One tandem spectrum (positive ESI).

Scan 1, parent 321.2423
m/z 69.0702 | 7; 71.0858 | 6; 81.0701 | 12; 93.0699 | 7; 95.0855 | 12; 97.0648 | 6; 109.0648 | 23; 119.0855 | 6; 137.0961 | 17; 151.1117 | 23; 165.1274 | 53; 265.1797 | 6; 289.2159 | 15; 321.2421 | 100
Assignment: Level 3: related to FA 18:4 ethyl ester, with +O (+15.9949 Da). Formula C20H32O3, [M+H]+. The link is tentative. Retention time: 7.2 min.
Assigned peaks: 69.0702: C5H9+; 81.0701: C6H9+; 93.0699: C7H9+; 95.0855: C7H11+; 97.0648: C6H9O+; 109.0648: C7H9O+; 119.0855: C9H11+; 137.0961: C9H13O+ (loss of C11H20O2); 151.1117: C10H15O+ (loss of C10H18O2); 165.1274: C11H17O+ (loss of C9H16O2); 321.2421: C20H33O3+ precursor

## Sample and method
Source given for the study: environmental samples
Acquired on: Q Exactive
Method: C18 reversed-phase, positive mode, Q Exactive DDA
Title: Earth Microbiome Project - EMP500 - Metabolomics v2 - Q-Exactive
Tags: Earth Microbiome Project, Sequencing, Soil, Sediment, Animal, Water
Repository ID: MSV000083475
